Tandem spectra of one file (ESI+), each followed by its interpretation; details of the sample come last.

{"spectrum": "S1", "prec_mz": 279.1590, "precursor_charge": "1+", "mz": [57.070, 67.054, 71.086, 81.070, 93.070, 95.085, 109.101, 123.117, 149.023, 205.085], "i": [6, 11, 3, 17, 3, 14, 5, 4, 100, 4], "assignment": ["C4H9+", "C5H7+", "", "C6H9+ (C10H14O4 lost)", "", "C7H11+ (C9H12O4 lost)", "C8H13+ (C8H10O4 lost)", "C9H15+ (C7H8O4 lost)", "C8H5O3+ (C8H18O lost)", ""]}
Result: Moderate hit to Dibutyl phthalate, CCCCOC(=O)c1ccccc1C(=O)OCCCC; C16H22O4 as [M+H]+. The formula is firmer than the structure. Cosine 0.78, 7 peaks. It comes off at 4.2 min.

{"spectrum": "S2", "prec_mz": 158.1175, "precursor_charge": "1+", "mz": [55.935, 56.050, 67.054, 69.070, 70.065, 78.997, 86.096, 95.085, 97.008, 97.065, 102.055, 102.091, 106.992, 112.112, 125.002, 128.951, 130.123, 141.091, 158.116], "i": [5, 21, 7, 17, 5, 10, 100, 52, 7, 3, 17, 6, 21, 69, 22, 5, 5, 8, 13], "assignment": ["", "C3H6N+ (C5H10O2 lost)", "C5H7+ (C3H9NO2 lost)", "C5H9+ (C3H7NO2 lost)", "C4H8N+ (C4H8O2 lost)", "", "C5H12N+ (C3H4O2 lost)", "C7H11+ (CH5NO2 lost)", "", "", "C4H8NO2+ (C4H8 lost)", "C5H12NO+ (C3H4O lost)", "", "C7H14N+ (CH2O2 lost)", "", "", "C7H16NO+ (CO lost)", "C8H13O2+ (NH3 lost)", "C8H16NO2+ precursor"]}
Result: The ion is C8H16NO2+. Estimated probability 1.00. It comes off at 4.2 min.

{"spectrum": "S3", "prec_mz": 316.2120, "precursor_charge": "1+", "mz": [60.081, 81.070, 85.028, 86.060, 99.080, 257.138, 316.211], "i": [8, 81, 6, 5, 91, 5, 100], "assignment": ["C3H10N+", "C6H9+", "C4H5O2+", "C4H8NO+", "C6H11O+", "C13H21O5+ (C3H9N lost)", "C16H30NO5+ precursor"]}
Result: The ion is C16H30NO5+. Estimated probability 0.99. It comes off at 4.2 min.

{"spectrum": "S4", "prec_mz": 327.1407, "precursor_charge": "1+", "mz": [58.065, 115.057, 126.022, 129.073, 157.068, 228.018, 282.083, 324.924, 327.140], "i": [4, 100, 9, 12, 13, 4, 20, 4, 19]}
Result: Unassigned. It comes off at 4.2 min.

{"spectrum": "S5", "prec_mz": 204.1055, "precursor_charge": "1+", "mz": [55.054, 58.995, 81.070, 83.086, 86.096, 100.112, 102.055, 132.102, 139.982, 158.117, 187.078, 204.105], "i": [4, 3, 8, 7, 100, 5, 3, 8, 6, 51, 11, 9], "assignment": ["C4H7+ (C5H11NO2S lost)", "", "C6H9+ (C3H9NO2S lost)", "C6H11+ (C3H7NO2S lost)", "C5H12N+ (C4H6O2S lost)", "C6H14N+ (C3H4O2S lost)", "", "C6H14NO2+ (C3H4S lost)", "", "C8H16NO2+ (CH2S lost)", "C9H15O2S+ (NH3 lost)", "C9H18NO2S+ precursor"]}
Result: The ion is C9H18NO2S+. Estimated probability 0.98. It comes off at 4.2 min.
Possible structures for C9H17NO2S [M+H]+ (probability): 2-pentyl-1,3-thiazolidine-4-carboxylic acid, CCCCCC1NC(C(=O)O)CS1 (0.21); 2-pentan-2-yl-1,3-thiazolidine-4-carboxylic acid, CCCC(C)C1NC(C(=O)O)CS1 (0.10); CCC(C)CC1NC(C(=O)O)CS1 (in silico) (0.05); CC(C)CCC1NC(C(=O)O)CS1 (in silico) (0.04); other (0.60)

{"spectrum": "S6", "prec_mz": 293.2476, "precursor_charge": "1+", "mz": [55.054, 67.054, 69.070, 71.086, 74.887, 79.054, 81.070, 82.975, 91.054, 93.070, 95.085, 109.101, 119.086, 121.101, 123.080, 123.117, 137.132, 149.023, 243.209, 249.907, 261.221, 293.247], "i": [7, 69, 13, 6, 5, 13, 100, 7, 9, 13, 85, 44, 9, 9, 7, 24, 12, 16, 10, 6, 15, 32], "assignment": ["C4H7+", "C5H7+", "C5H9+", "C5H11+", "", "C6H7+", "C6H9+", "", "C7H7+", "C7H9+", "C7H11+ (C12H22O2 lost)", "C8H13+ (C11H20O2 lost)", "C9H11+ (C10H22O2 lost)", "C9H13+ (C10H20O2 lost)", "C8H11O+ (C11H22O lost)", "C9H15+ (C10H18O2 lost)", "C10H17+ (C9H16O2 lost)", "", "C18H27+ (CH6O2 lost)", "", "C18H29O+ (CH4O lost)", "C19H33O2+ precursor"]}
Result: The ion is C19H33O2+. Estimated probability 1.00. It comes off at 4.3 min.

{"spectrum": "S7", "prec_mz": 224.1280, "precursor_charge": "1+", "mz": [58.065, 58.068, 60.081, 72.044, 77.039, 78.871, 79.054, 91.054, 93.070, 101.864, 113.964, 121.064, 137.964, 155.975, 156.983, 165.055, 175.110, 177.956, 192.177, 200.972, 224.128], "i": [17, 4, 14, 5, 4, 4, 23, 19, 66, 4, 6, 20, 5, 20, 6, 34, 4, 5, 4, 14, 100], "assignment": ["C3H8N+ (C9H10O3 lost)", "", "C3H10N+ (C9H8O3 lost)", "C3H6NO+ (C9H12O2 lost)", "C6H5+ (C6H13NO3 lost)", "", "C6H7+ (C6H11NO3 lost)", "C7H7+ (C5H11NO3 lost)", "C7H9+ (C5H9NO3 lost)", "", "", "C8H9O+ (C4H9NO2 lost)", "", "", "", "C9H9O3+ (C3H9N lost)", "", "", "", "", "C12H18NO3+ precursor"]}
Result: The ion is C12H18NO3+. Estimated probability 1.00. It comes off at 4.3 min.

{"spectrum": "S8", "prec_mz": 279.1590, "precursor_charge": "1+", "mz": [57.070, 67.054, 71.085, 81.070, 93.070, 95.085, 109.101, 121.101, 149.023], "i": [7, 11, 3, 16, 4, 15, 6, 3, 100], "assignment": ["C4H9+", "C5H7+", "", "C6H9+ (C10H14O4 lost)", "", "C7H11+ (C9H12O4 lost)", "C8H13+ (C8H10O4 lost)", "C9H13+ (C7H10O4 lost)", "C8H5O3+ (C8H18O lost)"]}
Result: C16H22O4, [M+H]+: Dibutyl phthalate or an isomer (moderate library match). C(C)CCOC(=O)c1ccccc1C(=O)OCCCC. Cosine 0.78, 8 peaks. It comes off at 4.3 min.

{"spectrum": "S9", "prec_mz": 199.1804, "precursor_charge": "1+", "mz": [55.054, 57.034, 57.070, 67.054, 69.070, 72.044, 74.096, 79.054, 81.070, 83.085, 93.070, 95.085, 97.064, 97.101, 100.076, 106.991, 107.085, 109.101, 117.102, 121.101, 128.951, 135.081, 135.116, 153.090, 199.180], "i": [9, 5, 7, 5, 13, 10, 100, 6, 4, 14, 13, 3, 4, 4, 23, 5, 10, 4, 3, 4, 4, 5, 11, 6, 31], "assignment": ["C4H7+ (C7H16N2O lost)", "C3H5O+ (C8H18N2 lost)", "C4H9+ (C7H14N2O lost)", "C5H7+ (C6H16N2O lost)", "C5H9+ (C6H14N2O lost)", "C3H6NO+ (C8H17N lost)", "C4H12N+ (C7H11NO lost)", "C6H7+ (C5H16N2O lost)", "", "C6H11+ (C5H12N2O lost)", "C7H9+ (C4H14N2O lost)", "", "C6H9O+ (C5H14N2 lost)", "C7H13+ (C4H10N2O lost)", "C5H10NO+ (C6H13N lost)", "", "C8H11+ (C3H12N2O lost)", "", "", "C9H13+ (C2H10N2O lost)", "", "", "C10H15+ (CH8N2O lost)", "", "C11H23N2O+ precursor"]}
Result: Ion C11H23N2O+, likely [M+H]+ of C11H22N2O; structure open. Estimated probability 0.94. It comes off at 4.3 min.
Possible structures for C11H22N2O [M+H]+ (probability): 3-cyclohexyl-1,1-diethylurea, CCN(CC)C(=O)NC1CCCCC1 (0.32); other (0.68)

{"spectrum": "S10", "prec_mz": 158.1175, "precursor_charge": "1+", "mz": [55.054, 55.934, 56.050, 56.052, 57.070, 63.002, 67.054, 69.070, 70.065, 78.997, 81.097, 86.096, 95.049, 95.085, 97.008, 102.055, 102.091, 106.992, 112.075, 112.112, 113.059, 123.081, 125.002, 128.951, 130.065, 130.086, 130.123, 141.091, 158.117], "i": [5, 5, 38, 5, 6, 4, 7, 25, 11, 15, 4, 48, 5, 90, 8, 21, 13, 29, 6, 100, 5, 5, 27, 6, 4, 6, 7, 8, 19], "assignment": ["C4H7+ (C4H9NO2 lost)", "", "C3H6N+ (C5H10O2 lost)", "", "C4H9+ (C4H7NO2 lost)", "", "C5H7+ (C3H9NO2 lost)", "C5H9+ (C3H7NO2 lost)", "C4H8N+ (C4H8O2 lost)", "", "", "C5H12N+ (C3H4O2 lost)", "C6H7O+ (C2H9NO lost)", "C7H11+ (CH5NO2 lost)", "", "C4H8NO2+ (C4H8 lost)", "C5H12NO+ (C3H4O lost)", "", "C6H10NO+ (C2H6O lost)", "C7H14N+ (CH2O2 lost)", "C6H9O2+ (C2H7N lost)", "C8H11O+ (H2O + NH3 lost)", "", "", "", "C6H12NO2+ (C2H4 lost)", "C7H16NO+ (CO lost)", "C8H13O2+ (NH3 lost)", "C8H16NO2+ precursor"]}
Result: The ion is C8H16NO2+. Estimated probability 1.00. It comes off at 4.3 min.
Possible structures for C8H15NO2 [M+H]+ (probability): 2-aminooct-4-enoic acid, CCCC=CCC(N)C(=O)O (0.13); 2-amino-6-methylhept-5-enoic acid, CC(C)=CCCC(N)C(=O)O (0.03); other (0.84)

{"spectrum": "S11", "prec_mz": 120.0807, "precursor_charge": "1+", "mz": [54.059, 60.944, 65.039, 88.004, 91.054, 92.049, 92.057, 93.070, 103.054, 120.080], "i": [2, 2, 9, 4, 5, 32, 5, 6, 34, 100], "assignment": ["", "", "C5H5+ (C3H5N lost)", "", "C7H7+ (CH3N lost)", "C6H6N+ (C2H4 lost)", "", "C7H9+ (HCN lost)", "C8H7+ (NH3 lost)", "C8H10N+ precursor"]}
Result: The ion is C8H10N+. Estimated probability 1.00. It comes off at 4.3 min.

{"spectrum": "S12", "prec_mz": 256.2634, "precursor_charge": "1+", "mz": [50.030, 55.054, 57.070, 67.054, 69.070, 71.085, 74.060, 83.086, 88.076, 95.085, 102.091, 116.106, 130.123, 133.064, 256.263], "i": [2, 2, 11, 2, 2, 5, 3, 4, 14, 3, 7, 3, 2, 2, 100], "assignment": ["", "C4H7+", "C4H9+ (C12H25NO lost)", "C5H7+ (C11H27NO lost)", "C5H9+ (C11H25NO lost)", "C5H11+ (C11H23NO lost)", "C3H8NO+ (C13H26 lost)", "C6H11+ (C10H23NO lost)", "C4H10NO+ (C12H24 lost)", "C7H11+ (C9H23NO lost)", "C5H12NO+ (C11H22 lost)", "C6H14NO+ (C10H20 lost)", "C7H16NO+ (C9H18 lost)", "", "C16H34NO+ precursor"]}
Result: Putatively Palmitamide (C16H33NO, [M+H]+): CCCCCCCCCCCCCCCC(N)=O Branching and double-bond position are not determined by this spectrum. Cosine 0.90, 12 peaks. It comes off at 4.4 min.

{"spectrum": "S13", "prec_mz": 758.5693, "precursor_charge": "1+", "mz": [60.081, 71.073, 72.081, 86.096, 125.000, 184.073, 758.569], "i": [7, 3, 6, 40, 25, 100, 37], "assignment": ["C3H10N+", "", "C4H10N+", "C5H12N+", "C2H6O4P+", "C5H15NO4P+", "C42H81NO8P+ precursor"]}
Result: Fragments are those of a phosphatidylcholine. Mass fits PC 34:2, C42H80NO8P, as [M+H]+. It comes off at 4.4 min.

{"spectrum": "S14", "prec_mz": 224.1281, "precursor_charge": "1+", "mz": [58.065, 59.897, 60.081, 79.054, 81.070, 91.054, 93.070, 95.049, 111.859, 114.948, 119.049, 121.065, 137.963, 155.975, 156.983, 159.945, 165.054, 177.957, 200.973, 224.128], "i": [18, 4, 7, 24, 4, 10, 70, 5, 3, 5, 7, 21, 5, 20, 6, 6, 41, 4, 16, 100], "assignment": ["C3H8N+ (C9H10O3 lost)", "", "C3H10N+ (C9H8O3 lost)", "C6H7+ (C6H11NO3 lost)", "C6H9+ (C6H9NO3 lost)", "C7H7+ (C5H11NO3 lost)", "C7H9+ (C5H9NO3 lost)", "C6H7O+ (C6H11NO2 lost)", "", "", "C8H7O+ (C4H11NO2 lost)", "C8H9O+ (C4H9NO2 lost)", "", "", "", "", "C9H9O3+ (C3H9N lost)", "", "", "C12H18NO3+ precursor"]}
Result: The ion is C12H18NO3+. Estimated probability 1.00. It comes off at 4.4 min.

{"spectrum": "S15", "prec_mz": 199.1804, "precursor_charge": "1+", "mz": [55.054, 57.034, 57.070, 67.054, 69.070, 71.049, 72.044, 74.096, 78.997, 79.054, 79.905, 81.070, 83.086, 93.070, 95.085, 100.075, 106.992, 107.086, 111.117, 121.101, 125.002, 128.072, 135.117, 199.181], "i": [10, 3, 4, 4, 11, 5, 10, 100, 4, 5, 3, 8, 12, 12, 5, 19, 5, 9, 4, 5, 4, 4, 9, 24], "assignment": ["C4H7+ (C7H16N2O lost)", "", "", "C5H7+ (C6H16N2O lost)", "C5H9+ (C6H14N2O lost)", "C4H7O+ (C7H16N2 lost)", "C3H6NO+ (C8H17N lost)", "C4H12N+ (C7H11NO lost)", "", "C6H7+ (C5H16N2O lost)", "", "C6H9+ (C5H14N2O lost)", "C6H11+ (C5H12N2O lost)", "C7H9+ (C4H14N2O lost)", "C7H11+ (C4H12N2O lost)", "C5H10NO+ (C6H13N lost)", "", "C8H11+ (C3H12N2O lost)", "", "C9H13+ (C2H10N2O lost)", "", "", "C10H15+ (CH8N2O lost)", "C11H23N2O+ precursor"]}
Result: Ion C11H23N2O+, likely [M+H]+ of C11H22N2O; structure open. Likely class: Organic carbonic acids and derivatives. Estimated probability 0.91. It comes off at 4.4 min.
Possible structures for C11H22N2O [M+H]+ (probability): 3-cyclohexyl-1,1-diethylurea, CCN(CC)C(=O)NC1CCCCC1 (0.20); other (0.80)

{"spectrum": "S16", "prec_mz": 158.1175, "precursor_charge": "1+", "mz": [55.934, 56.050, 57.992, 63.002, 67.054, 69.070, 70.065, 72.937, 75.935, 78.913, 78.997, 86.096, 95.049, 95.085, 97.008, 102.055, 102.091, 106.992, 112.076, 112.112, 113.060, 123.080, 125.002, 128.950, 130.122, 141.091, 158.117], "i": [8, 38, 4, 5, 9, 24, 11, 5, 6, 4, 18, 45, 5, 99, 10, 26, 11, 33, 10, 100, 5, 4, 28, 11, 7, 11, 19], "assignment": ["", "C3H6N+ (C5H10O2 lost)", "", "", "C5H7+ (C3H9NO2 lost)", "C5H9+ (C3H7NO2 lost)", "C4H8N+ (C4H8O2 lost)", "", "", "", "", "C5H12N+ (C3H4O2 lost)", "C6H7O+ (C2H9NO lost)", "C7H11+ (CH5NO2 lost)", "", "C4H8NO2+ (C4H8 lost)", "C5H12NO+ (C3H4O lost)", "", "C6H10NO+ (C2H6O lost)", "C7H14N+ (CH2O2 lost)", "C6H9O2+ (C2H7N lost)", "C8H11O+ (H2O + NH3 lost)", "", "", "C7H16NO+ (CO lost)", "C8H13O2+ (NH3 lost)", "C8H16NO2+ precursor"]}
Result: The ion is C8H16NO2+. Estimated probability 1.00. It comes off at 4.4 min.
Possible structures for C8H15NO2 [M+H]+ (probability): 2-aminooct-4-enoic acid, CCCC=CCC(N)C(=O)O (0.13); 2-amino-6-methylhept-5-enoic acid, CC(C)=CCCC(N)C(=O)O (0.03); other (0.84)

{"spectrum": "S17", "prec_mz": 279.1591, "precursor_charge": "1+", "mz": [57.070, 67.054, 81.070, 93.070, 95.085, 109.101, 121.101, 123.117, 149.023, 205.086, 261.222], "i": [8, 11, 16, 4, 11, 4, 4, 3, 100, 5, 3], "assignment": ["C4H9+", "C5H7+", "C6H9+ (C10H14O4 lost)", "", "C7H11+ (C9H12O4 lost)", "C8H13+ (C8H10O4 lost)", "C9H13+ (C7H10O4 lost)", "C9H15+ (C7H8O4 lost)", "C8H5O3+ (C8H18O lost)", "", ""]}
Result: C16H22O4, [M+H]+: Dibutyl phthalate or an isomer (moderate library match). CCCCOC(=O)c1ccccc1C(=O)OCCCC. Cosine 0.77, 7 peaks. It comes off at 4.4 min.

{"spectrum": "S18", "prec_mz": 120.0808, "precursor_charge": "1+", "mz": [55.920, 60.940, 65.039, 70.986, 80.094, 88.004, 91.054, 92.049, 92.058, 93.070, 103.054, 120.081], "i": [3, 3, 9, 4, 4, 7, 4, 33, 4, 14, 39, 100], "assignment": ["", "", "C5H5+ (C3H5N lost)", "", "", "", "C7H7+ (CH3N lost)", "C6H6N+ (C2H4 lost)", "", "C7H9+ (HCN lost)", "C8H7+ (NH3 lost)", "C8H10N+ precursor"]}
Result: The ion is C8H10N+. Estimated probability 1.00. It comes off at 4.5 min.

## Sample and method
Organism or sample type: Mus musculus
Mass spectrometer: Q Exactive
Study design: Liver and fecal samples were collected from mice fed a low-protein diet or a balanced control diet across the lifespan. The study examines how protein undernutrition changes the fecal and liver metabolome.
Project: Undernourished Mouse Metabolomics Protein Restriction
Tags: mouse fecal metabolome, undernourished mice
